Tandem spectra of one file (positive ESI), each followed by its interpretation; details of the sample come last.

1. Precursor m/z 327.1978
TOP: 327.1961 [C18H31O3S+ precursor] 91.0536 [C7H7+] | HIGH: 185.0249 [C8H9O3S+] 85.1005 [C6H13+] 71.0854 [C5H11+] 171.0101 [C7H7O3S+] 57.0704 [C4H9+] 199.0419 [C9H11O3S+] 105.0695 [C8H9+] | MID: 119.0849 [C9H11+]
Likely formula C18H30O3S ([M+H]+, ion C18H31O3S+). Likely class: Benzene and substituted derivatives. Estimated probability 0.98. Retention time: 0.1 min.
Ranked candidates for C18H30O3S [M+H]+: 4-dodecan-3-ylbenzenesulfonic acid, CCCCCCCCCC(CC)c1ccc(S(=O)(=O)O)cc1: 0.19; Dodecylbenzenesulfonic acid, CCCCCCCCCCCCc1ccc(S(=O)(=O)O)cc1: 0.17; 4-dodecan-2-ylbenzenesulfonic acid, CCCCCCCCCCC(C)c1ccc(S(=O)(=O)O)cc1: 0.05; 3-dodecylbenzenesulfonic acid, CCCCCCCCCCCCc1cccc(S(=O)(=O)O)c1: 0.04; not listed: 0.55

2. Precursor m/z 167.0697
TOP: 167.0699 [C9H11O3+ precursor] | HIGH: 139.0746 [C8H11O2+] | MID: 121.0641 [C8H9O+] 149.0587 [C9H9O2+] 79.0535 [C6H7+] 149.0949 125.0586 [C7H9O2+] 149.0230 107.0849 139.0383 [C7H7O3+]
Ion formula C9H11O3+; adduct and structure open. Estimated probability 1.00. Retention time: 0.1 min.

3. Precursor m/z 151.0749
TOP: 151.0746 [C9H11O2+ precursor] | MID: 123.0795 [C8H11O+] 133.0644 [C9H9O+] 95.0850 [C7H11+] 123.0433 [C7H7O2+] 145.0641 109.0643 [C7H9O+] 105.0692 [C8H9+] 103.0536 [C8H7+] 95.0485 [C6H7O+]
Ion formula C9H11O2+; adduct and structure open. Estimated probability 1.00. Retention time: 0.1 min.

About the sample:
Source given for the study: environmental samples
Mass spectrometer: LTQ Orbitrap Elite
Study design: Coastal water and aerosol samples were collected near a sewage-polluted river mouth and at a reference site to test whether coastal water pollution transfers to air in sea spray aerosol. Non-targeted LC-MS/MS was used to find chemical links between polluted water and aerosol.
Material: sea spray aerosol on filter
Dataset: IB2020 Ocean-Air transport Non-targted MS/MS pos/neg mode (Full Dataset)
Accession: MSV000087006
